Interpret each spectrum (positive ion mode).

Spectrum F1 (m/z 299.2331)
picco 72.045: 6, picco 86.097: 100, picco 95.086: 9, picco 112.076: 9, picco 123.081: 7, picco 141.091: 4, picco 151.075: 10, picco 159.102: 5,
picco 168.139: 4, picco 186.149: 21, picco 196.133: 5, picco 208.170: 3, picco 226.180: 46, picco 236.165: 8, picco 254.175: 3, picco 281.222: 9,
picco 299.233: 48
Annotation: Ion C16H31N2O3+, likely [M+H]+ of C16H30N2O3; structure open. Estimated probability 0.71. Observed at 5.5 min.
Peaks: 72.045 = C3H6NO+; 86.097 = C5H12N+; 95.086 = C7H11+; 112.076 = C6H10NO+; 123.081 = C8H11O+; 141.091 = C8H13O2+; 151.075 = C9H11O2+; 159.102 = C8H15O3+; 186.149 = C10H20NO2+; 196.133 = C11H18NO2+; 226.180 = C13H24NO2+ (loss of C3H7NO); 236.165 = C14H22NO2+ (loss of C2H9NO); 281.222 = C16H29N2O2+ (loss of H2O); 299.233 = C16H31N2O3+ precursor

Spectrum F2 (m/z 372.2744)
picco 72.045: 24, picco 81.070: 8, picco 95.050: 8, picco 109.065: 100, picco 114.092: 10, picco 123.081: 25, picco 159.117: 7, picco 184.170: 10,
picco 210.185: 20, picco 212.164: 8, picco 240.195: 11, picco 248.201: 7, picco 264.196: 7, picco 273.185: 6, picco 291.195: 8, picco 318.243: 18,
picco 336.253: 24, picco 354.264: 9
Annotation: The ion is C20H38NO5+. Estimated probability 0.99. Observed at 5.7 min.
Peaks: 72.045 = C3H6NO+; 81.070 = C6H9+; 95.050 = C6H7O+; 109.065 = C7H9O+; 114.092 = C6H12NO+; 123.081 = C8H11O+; 159.117 = C12H15+; 184.170 = C11H22NO+; 210.185 = C13H24NO+; 212.164 = C12H22NO2+; 240.195 = C14H26NO2+; 291.195 = C18H27O3+ (loss of C2H11NO2); 318.243 = C20H32NO2+ (loss of 3 H2O); 354.264 = C20H36NO4+ (loss of H2O)

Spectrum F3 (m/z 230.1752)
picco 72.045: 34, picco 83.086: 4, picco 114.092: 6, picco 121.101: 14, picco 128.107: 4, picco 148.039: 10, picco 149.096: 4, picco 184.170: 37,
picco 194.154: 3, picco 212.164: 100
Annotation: Ion C12H24NO3+, likely [M+H]+ of C12H23NO3; structure open. Likely class: Fatty Acyls. Estimated probability 0.97. Observed at 5.6 min.
Peaks: 72.045 = C3H6NO+; 83.086 = C6H11+; 114.092 = C6H12NO+; 121.101 = C9H13+; 184.170 = C11H22NO+ (loss of CH2O2); 212.164 = C12H22NO2+ (loss of H2O)
Chance of each structure for C12H23NO3 [M+H]+: 10-(dimethylamino)-10-oxodecanoic acid, CN(C)C(=O)CCCCCCCCC(=O)O (in silico), p=20%; something else, p=80%

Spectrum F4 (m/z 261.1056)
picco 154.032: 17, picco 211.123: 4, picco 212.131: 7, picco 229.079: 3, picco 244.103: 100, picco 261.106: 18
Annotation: Tentative composition C14H17N2OS+. Estimated probability 0.67. Observed at 5.6 min.
Peaks: 154.032 = C7H8NOS+; 244.103 = C14H16N2S+•; 261.106 = C14H17N2OS+ precursor
Chance of each structure for C14H16N2OS [M+H]+: 4-(4-amino-3-methylphenyl)sulfinyl-2-methylaniline, Cc1cc(S(=O)c2ccc(N)c(C)c2)ccc1N, p=39%; N-methyl-4-[4-(methylamino)phenyl]sulfinylaniline, CNc1ccc(S(=O)c2ccc(NC)cc2)cc1, p=11%; 4-(4-amino-2-methylphenyl)sulfinyl-3-methylaniline, Cc1cc(N)ccc1S(=O)c1ccc(N)cc1C, p=5%; something else, p=45%

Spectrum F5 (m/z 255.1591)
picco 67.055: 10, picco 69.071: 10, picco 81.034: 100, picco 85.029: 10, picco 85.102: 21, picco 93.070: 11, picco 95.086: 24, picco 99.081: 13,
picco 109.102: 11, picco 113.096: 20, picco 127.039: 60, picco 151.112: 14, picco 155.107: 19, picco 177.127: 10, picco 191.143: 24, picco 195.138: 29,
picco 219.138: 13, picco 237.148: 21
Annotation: The ion is C14H23O4+. Estimated probability 1.00. Observed at 5.5 min.
Peaks: 67.055 = C5H7+; 69.071 = C5H9+; 81.034 = C5H5O+; 85.029 = C4H5O2+; 85.102 = C6H13+; 93.070 = C7H9+; 95.086 = C7H11+; 99.081 = C6H11O+; 109.102 = C8H13+; 113.096 = C7H13O+; 127.039 = C6H7O3+; 151.112 = C10H15O+; 155.107 = C9H15O2+; 177.127 = C12H17O+ (loss of C2H6O3); 191.143 = C13H19O+ (loss of CH2O2 + H2O); 195.138 = C12H19O2+ (loss of C2H4O2); 219.138 = C14H19O2+ (loss of 2 H2O); 237.148 = C14H21O3+ (loss of H2O)

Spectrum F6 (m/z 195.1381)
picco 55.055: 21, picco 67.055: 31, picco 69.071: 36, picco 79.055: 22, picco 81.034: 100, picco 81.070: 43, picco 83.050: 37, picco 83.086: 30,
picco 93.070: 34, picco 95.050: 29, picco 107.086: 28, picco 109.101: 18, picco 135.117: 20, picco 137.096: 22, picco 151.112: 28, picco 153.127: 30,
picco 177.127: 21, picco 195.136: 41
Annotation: The ion is C12H19O2+. Estimated probability 1.00. Observed at 5.5 min.
Peaks: 55.055 = C4H7+; 67.055 = C5H7+; 69.071 = C5H9+; 79.055 = C6H7+; 81.034 = C5H5O+; 81.070 = C6H9+; 83.050 = C5H7O+; 83.086 = C6H11+; 93.070 = C7H9+; 95.050 = C6H7O+; 107.086 = C8H11+ (loss of C4H8O2); 109.101 = C8H13+ (loss of C4H6O2); 135.117 = C10H15+ (loss of C2H4O2); 137.096 = C9H13O+ (loss of C3H6O); 151.112 = C10H15O+ (loss of C2H4O); 153.127 = C10H17O+ (loss of C2H2O); 177.127 = C12H17O+ (loss of H2O); 195.136 = C12H19O2+ precursor

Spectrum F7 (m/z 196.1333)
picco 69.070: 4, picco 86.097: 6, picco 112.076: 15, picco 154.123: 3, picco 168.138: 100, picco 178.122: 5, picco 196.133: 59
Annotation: The ion is C11H18NO2+. Estimated probability 1.00. Observed at 5.5 min.
Peaks: 69.070 = C5H9+; 86.097 = C5H12N+; 112.076 = C6H10NO+ (loss of C5H8O); 168.138 = C10H18NO+ (loss of CO); 196.133 = C11H18NO2+ precursor

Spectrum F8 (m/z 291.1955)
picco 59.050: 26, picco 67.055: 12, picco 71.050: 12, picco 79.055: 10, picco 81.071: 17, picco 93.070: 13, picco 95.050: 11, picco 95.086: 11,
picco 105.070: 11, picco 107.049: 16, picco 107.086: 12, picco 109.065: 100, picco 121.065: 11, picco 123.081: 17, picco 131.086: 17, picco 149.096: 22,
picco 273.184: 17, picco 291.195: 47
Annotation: The ion is C18H27O3+. Estimated probability 1.00. Observed at 5.4 min.
Peaks: 59.050 = C3H7O+; 67.055 = C5H7+; 71.050 = C4H7O+; 79.055 = C6H7+; 81.071 = C6H9+; 93.070 = C7H9+; 95.050 = C6H7O+; 95.086 = C7H11+; 105.070 = C8H9+; 107.049 = C7H7O+; 107.086 = C8H11+; 109.065 = C7H9O+; 121.065 = C8H9O+; 123.081 = C8H11O+; 131.086 = C10H11+; 149.096 = C10H13O+; 291.195 = C18H27O3+ precursor

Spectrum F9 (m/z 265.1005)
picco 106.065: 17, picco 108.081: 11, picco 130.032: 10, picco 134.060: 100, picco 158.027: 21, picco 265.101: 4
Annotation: Ion C13H17N2O2S+, likely [M+H]+ of C13H16N2O2S; structure open. Estimated probability 0.87. Observed at 5.7 min.
Peaks: 106.065 = C7H8N+; 108.081 = C7H10N+; 130.032 = C5H8NOS+; 134.060 = C8H8NO+; 158.027 = C6H8NO2S+; 265.101 = C13H17N2O2S+ precursor

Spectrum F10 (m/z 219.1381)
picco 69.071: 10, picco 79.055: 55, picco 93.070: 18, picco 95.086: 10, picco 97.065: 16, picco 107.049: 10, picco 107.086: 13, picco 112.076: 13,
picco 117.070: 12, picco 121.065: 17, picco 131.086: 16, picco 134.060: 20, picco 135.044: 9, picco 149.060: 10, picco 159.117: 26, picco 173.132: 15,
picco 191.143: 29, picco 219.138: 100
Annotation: The ion is C14H19O2+. Estimated probability 1.00. Observed at 5.5 min.
Peaks: 69.071 = C5H9+; 79.055 = C6H7+; 93.070 = C7H9+; 95.086 = C7H11+; 97.065 = C6H9O+; 107.049 = C7H7O+; 107.086 = C8H11+; 117.070 = C9H9+; 121.065 = C8H9O+ (loss of C6H10O); 131.086 = C10H11+ (loss of C4H8O2); 135.044 = C8H7O2+ (loss of C6H12); 149.060 = C9H9O2+ (loss of C5H10); 159.117 = C12H15+ (loss of C2H4O2); 173.132 = C13H17+ (loss of CH2O2); 191.143 = C13H19O+ (loss of CO); 219.138 = C14H19O2+ precursor

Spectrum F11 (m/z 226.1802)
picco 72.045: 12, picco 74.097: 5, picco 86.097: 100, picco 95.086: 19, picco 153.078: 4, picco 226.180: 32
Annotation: Ion C13H24NO2+, likely [M+H]+ of C13H23NO2; structure open. Estimated probability 0.74. Observed at 5.7 min.
Peaks: 72.045 = C3H6NO+; 74.097 = C4H12N+; 86.097 = C5H12N+; 95.086 = C7H11+; 226.180 = C13H24NO2+ precursor

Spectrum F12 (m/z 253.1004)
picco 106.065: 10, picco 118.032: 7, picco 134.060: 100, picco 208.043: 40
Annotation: Tentative composition C12H17N2O2S+. Estimated probability 0.63. Observed at 5.6 min.
Peaks: 106.065 = C7H8N+; 118.032 = C4H8NOS+; 134.060 = C8H8NO+; 208.043 = C10H10NO2S+ (loss of C2H7N)

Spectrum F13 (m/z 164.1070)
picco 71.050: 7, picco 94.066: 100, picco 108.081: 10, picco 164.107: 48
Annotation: Ion C10H14NO+, likely [M+H]+ of C10H13NO; structure open. Estimated probability 0.92. Observed at 5.7 min.
Peaks: 71.050 = C4H7O+ (loss of C6H7N); 94.066 = C6H8N+ (loss of C4H6O); 108.081 = C7H10N+ (loss of C3H4O); 164.107 = C10H14NO+ precursor

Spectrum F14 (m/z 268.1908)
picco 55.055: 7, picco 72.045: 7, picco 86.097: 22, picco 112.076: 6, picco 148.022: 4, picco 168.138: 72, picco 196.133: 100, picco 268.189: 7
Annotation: The ion is C15H26NO3+. Estimated probability 0.99. Observed at 5.5 min.
Peaks: 55.055 = C4H7+; 72.045 = C3H6NO+; 86.097 = C5H12N+; 112.076 = C6H10NO+; 168.138 = C10H18NO+; 196.133 = C11H18NO2+ (loss of C4H8O); 268.189 = C15H26NO3+ precursor

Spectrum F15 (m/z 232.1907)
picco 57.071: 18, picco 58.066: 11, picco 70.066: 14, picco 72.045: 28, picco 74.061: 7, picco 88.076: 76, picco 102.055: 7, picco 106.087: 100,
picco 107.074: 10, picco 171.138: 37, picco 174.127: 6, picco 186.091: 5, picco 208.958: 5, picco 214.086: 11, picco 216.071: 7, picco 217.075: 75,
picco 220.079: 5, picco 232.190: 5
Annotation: Ion C12H26NO3+, likely [M+H]+ of C12H25NO3; structure open. Estimated probability 0.96. Observed at 5.7 min.
Peaks: 57.071 = C4H9+; 58.066 = C3H8N+; 70.066 = C4H8N+; 72.045 = C3H6NO+; 74.061 = C3H8NO+; 88.076 = C4H10NO+; 102.055 = C4H8NO2+; 106.087 = C4H12NO2+; 171.138 = C10H19O2+ (loss of C2H7NO); 232.190 = C12H26NO3+ precursor
Chance of each structure for C12H25NO3 [M+H]+: N,N-bis(2-hydroxyethyl)octanamide, CCCCCCCC(=O)N(CCO)CCO, p=38%; something else, p=62%

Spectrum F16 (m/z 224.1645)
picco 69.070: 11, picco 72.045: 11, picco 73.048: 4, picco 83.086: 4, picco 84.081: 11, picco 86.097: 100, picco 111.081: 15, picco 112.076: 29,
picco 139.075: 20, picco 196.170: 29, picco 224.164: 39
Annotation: The ion is C13H22NO2+. Estimated probability 0.99. Observed at 5.7 min.
Peaks: 69.070 = C5H9+; 72.045 = C3H6NO+; 83.086 = C6H11+; 84.081 = C5H10N+; 86.097 = C5H12N+; 111.081 = C7H11O+; 112.076 = C6H10NO+; 139.075 = C8H11O2+ (loss of C5H11N); 196.170 = C12H22NO+ (loss of CO); 224.164 = C13H22NO2+ precursor

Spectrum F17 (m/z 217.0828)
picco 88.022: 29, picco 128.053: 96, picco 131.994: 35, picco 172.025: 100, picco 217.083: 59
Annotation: Ion C9H17N2S2+, likely [M+H]+ of C9H16N2S2; structure open. Estimated probability 1.00. Observed at 5.7 min.
Peaks: 88.022 = C3H6NS+; 128.053 = C6H10NS+ (loss of C3H7NS); 131.994 = C4H6NS2+ (loss of C5H11N); 172.025 = C7H10NS2+ (loss of C2H7N); 217.083 = C9H17N2S2+ precursor
Chance of each structure for C9H16N2S2 [M+H]+: CN(C)C(=S)C(=S)N1CCCCC1 (in silico), p=10%; something else, p=90%

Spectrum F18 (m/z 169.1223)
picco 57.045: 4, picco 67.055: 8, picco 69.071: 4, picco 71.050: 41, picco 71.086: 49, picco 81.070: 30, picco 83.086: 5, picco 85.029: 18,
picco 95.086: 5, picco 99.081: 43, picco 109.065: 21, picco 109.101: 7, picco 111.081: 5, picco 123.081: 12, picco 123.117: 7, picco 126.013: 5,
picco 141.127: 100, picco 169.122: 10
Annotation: The ion is C10H17O2+. Estimated probability 1.00. Observed at 5.7 min.
Peaks: 67.055 = C5H7+; 71.050 = C4H7O+ (loss of C6H10O); 71.086 = C5H11+ (loss of C5H6O2); 81.070 = C6H9+ (loss of C4H8O2); 83.086 = C6H11+ (loss of C4H6O2); 85.029 = C4H5O2+ (loss of C6H12); 95.086 = C7H11+ (loss of C3H6O2); 99.081 = C6H11O+ (loss of C4H6O); 109.065 = C7H9O+ (loss of C3H8O); 109.101 = C8H13+ (loss of C2H4O2); 111.081 = C7H11O+ (loss of C3H6O); 123.081 = C8H11O+ (loss of C2H6O); 123.117 = C9H15+ (loss of CH2O2); 141.127 = C9H17O+ (loss of CO); 169.122 = C10H17O2+ precursor

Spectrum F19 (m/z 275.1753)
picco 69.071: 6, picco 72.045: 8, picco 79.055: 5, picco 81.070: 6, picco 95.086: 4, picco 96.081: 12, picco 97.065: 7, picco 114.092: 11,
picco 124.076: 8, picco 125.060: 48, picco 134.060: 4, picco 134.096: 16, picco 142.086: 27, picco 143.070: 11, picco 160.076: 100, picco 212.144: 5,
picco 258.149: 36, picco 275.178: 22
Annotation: The ion is C16H23N2O2+. Estimated probability 0.99. Observed at 5.7 min.
Peaks: 69.071 = C5H9+; 72.045 = C3H6NO+; 79.055 = C6H7+; 81.070 = C6H9+; 95.086 = C7H11+; 96.081 = C6H10N+; 97.065 = C6H9O+; 114.092 = C6H12NO+; 124.076 = C7H10NO+; 125.060 = C7H9O2+; 134.060 = C8H8NO+; 134.096 = C9H12N+; 142.086 = C7H12NO2+; 160.076 = C10H10NO+; 212.144 = C15H18N+ (loss of CH5NO2); 258.149 = C16H20NO2+ (loss of NH3); 275.178 = C16H23N2O2+ precursor

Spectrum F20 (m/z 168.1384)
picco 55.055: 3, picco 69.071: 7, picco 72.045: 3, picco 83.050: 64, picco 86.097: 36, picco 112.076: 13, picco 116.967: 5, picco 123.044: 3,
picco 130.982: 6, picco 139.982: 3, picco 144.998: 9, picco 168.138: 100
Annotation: The ion is C10H18NO+. Possibly formed in the source. Estimated probability 1.00. Observed at 5.5 min.
Peaks: 55.055 = C4H7+; 69.071 = C5H9+ (loss of C5H9NO); 72.045 = C3H6NO+ (loss of C7H12); 83.050 = C5H7O+ (loss of C5H11N); 86.097 = C5H12N+ (loss of C5H6O); 112.076 = C6H10NO+ (loss of C4H8); 168.138 = C10H18NO+ precursor

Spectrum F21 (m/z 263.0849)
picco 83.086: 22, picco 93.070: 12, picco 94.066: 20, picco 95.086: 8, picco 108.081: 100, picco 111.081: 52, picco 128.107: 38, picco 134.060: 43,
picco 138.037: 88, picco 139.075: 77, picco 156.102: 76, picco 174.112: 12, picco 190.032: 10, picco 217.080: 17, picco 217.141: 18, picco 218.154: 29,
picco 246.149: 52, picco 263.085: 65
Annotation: Tentative composition C13H15N2O2S+. Estimated probability 0.52. Observed at 5.5 min.
Peaks: 83.086 = C6H11+; 93.070 = C7H9+; 94.066 = C6H8N+; 95.086 = C7H11+; 108.081 = C7H10N+; 111.081 = C7H11O+; 134.060 = C8H8NO+; 138.037 = C7H8NS+; 139.075 = C8H11O2+; 190.032 = C10H8NOS+ (loss of C3H7NO); 217.080 = C12H13N2S+ (loss of CH2O2); 263.085 = C13H15N2O2S+ precursor

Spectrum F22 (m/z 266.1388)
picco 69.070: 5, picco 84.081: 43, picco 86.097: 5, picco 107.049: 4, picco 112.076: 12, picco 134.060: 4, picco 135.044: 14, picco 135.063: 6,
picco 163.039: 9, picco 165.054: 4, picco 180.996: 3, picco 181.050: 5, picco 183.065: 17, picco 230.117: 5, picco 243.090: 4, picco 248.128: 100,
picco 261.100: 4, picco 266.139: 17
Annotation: The ion is C14H20NO4+. Estimated probability 0.99. Observed at 5.7 min.
Peaks: 69.070 = C5H9+; 84.081 = C5H10N+; 86.097 = C5H12N+; 112.076 = C6H10NO+; 134.060 = C8H8NO+; 135.044 = C8H7O2+; 163.039 = C9H7O3+; 181.050 = C9H9O4+ (loss of C5H11N); 183.065 = C9H11O4+ (loss of C5H9N); 230.117 = C14H16NO2+ (loss of 2 H2O); 248.128 = C14H18NO3+ (loss of H2O); 266.139 = C14H20NO4+ precursor

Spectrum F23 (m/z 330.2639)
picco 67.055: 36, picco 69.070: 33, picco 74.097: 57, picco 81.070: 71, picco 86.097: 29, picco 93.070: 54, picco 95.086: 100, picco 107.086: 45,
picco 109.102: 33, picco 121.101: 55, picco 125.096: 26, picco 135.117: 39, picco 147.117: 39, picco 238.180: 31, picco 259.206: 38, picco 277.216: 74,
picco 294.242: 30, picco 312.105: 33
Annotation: The ion is C18H36NO4+. Estimated probability 1.00. Observed at 5.8 min.
Peaks: 67.055 = C5H7+; 69.070 = C5H9+; 81.070 = C6H9+; 93.070 = C7H9+; 95.086 = C7H11+; 107.086 = C8H11+; 109.102 = C8H13+; 121.101 = C9H13+; 125.096 = C8H13O+; 135.117 = C10H15+; 147.117 = C11H15+; 259.206 = C18H27O+ (loss of H9NO3); 277.216 = C18H29O2+ (loss of 2 H2O + NH3)

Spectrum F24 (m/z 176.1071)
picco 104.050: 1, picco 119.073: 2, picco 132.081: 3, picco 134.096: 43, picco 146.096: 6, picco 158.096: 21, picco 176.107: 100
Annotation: Ion C11H14NO+, likely [M+H]+ of C11H13NO; structure open. Estimated probability 0.90. Observed at 5.6 min.
Peaks: 132.081 = C9H10N+ (loss of C2H4O); 134.096 = C9H12N+ (loss of C2H2O); 146.096 = C10H12N+ (loss of CH2O); 158.096 = C11H12N+ (loss of H2O); 176.107 = C11H14NO+ precursor

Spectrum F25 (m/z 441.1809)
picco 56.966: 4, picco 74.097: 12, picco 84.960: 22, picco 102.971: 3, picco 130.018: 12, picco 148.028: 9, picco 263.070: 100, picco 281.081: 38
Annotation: No annotation. Observed at 5.6 min.

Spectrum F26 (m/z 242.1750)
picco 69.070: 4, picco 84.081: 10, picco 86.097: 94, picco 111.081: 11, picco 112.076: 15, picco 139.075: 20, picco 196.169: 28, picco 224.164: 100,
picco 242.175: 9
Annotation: Ion C13H24NO3+, likely [M+H]+ of C13H23NO3; structure open. Estimated probability 0.98. Observed at 5.7 min.
Peaks: 84.081 = C5H10N+; 86.097 = C5H12N+; 111.081 = C7H11O+; 112.076 = C6H10NO+; 139.075 = C8H11O2+; 196.169 = C12H22NO+ (loss of CH2O2); 224.164 = C13H22NO2+ (loss of H2O); 242.175 = C13H24NO3+ precursor
Chance of each structure for C13H23NO3 [M+H]+: O=C(O)CCCCCCC(=O)N1CCCCC1 (in silico), p=19%; something else, p=81%

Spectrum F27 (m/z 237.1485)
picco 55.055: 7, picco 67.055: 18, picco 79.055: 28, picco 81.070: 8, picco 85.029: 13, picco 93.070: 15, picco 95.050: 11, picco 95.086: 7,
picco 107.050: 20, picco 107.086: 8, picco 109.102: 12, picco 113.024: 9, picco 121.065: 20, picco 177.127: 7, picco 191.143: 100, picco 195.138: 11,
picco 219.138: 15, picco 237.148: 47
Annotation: Level 3: related to the [M+H-H2O]+ ion of 5-(6-Methyl-6-hydroxyheptyl)furan-2(5H)-one, CC(C)(O)CCCCCC1C=CC(=O)O1, with +C2H2O (+42.0106 Da). Ion formula C14H21O3+. Treat the relationship as a lead only. Observed at 5.6 min.
Peaks: 55.055 = C4H7+; 67.055 = C5H7+; 79.055 = C6H7+; 81.070 = C6H9+; 85.029 = C4H5O2+; 93.070 = C7H9+; 95.050 = C6H7O+; 95.086 = C7H11+; 107.050 = C7H7O+; 107.086 = C8H11+; 109.102 = C8H13+; 121.065 = C8H9O+; 177.127 = C12H17O+ (loss of C2H4O2); 191.143 = C13H19O+ (loss of CH2O2); 195.138 = C12H19O2+ (loss of C2H2O); 219.138 = C14H19O2+ (loss of H2O); 237.148 = C14H21O3+ precursor

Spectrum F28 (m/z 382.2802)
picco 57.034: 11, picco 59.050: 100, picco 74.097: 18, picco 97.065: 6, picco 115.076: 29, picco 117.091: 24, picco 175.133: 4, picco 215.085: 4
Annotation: Ion C18H40NO7+, likely [M+NH4]+ of C18H36O7; structure open. Likely class: Organooxygen compounds. Estimated probability 0.97. Observed at 5.6 min.
Peaks: 57.034 = C3H5O+; 59.050 = C3H7O+; 97.065 = C6H9O+; 115.076 = C6H11O2+; 117.091 = C6H13O2+

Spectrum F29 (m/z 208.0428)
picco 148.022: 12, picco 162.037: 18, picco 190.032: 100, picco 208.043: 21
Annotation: Ion C10H10NO2S+, likely [M+H]+ of C10H9NO2S; structure open. Estimated probability 0.91. Observed at 5.4 min.
Peaks: 148.022 = C8H6NS+ (loss of C2H4O2); 162.037 = C9H8NS+ (loss of CH2O2); 190.032 = C10H8NOS+ (loss of H2O); 208.043 = C10H10NO2S+ precursor

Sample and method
MS platform: Q Exactive HF
Preparation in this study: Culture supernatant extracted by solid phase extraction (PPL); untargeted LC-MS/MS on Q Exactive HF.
Extract: solid phase extraction (PPL)
Material: culture supernatant
Study: Iron Oxidizing Bacteria Exo-Metabolomics
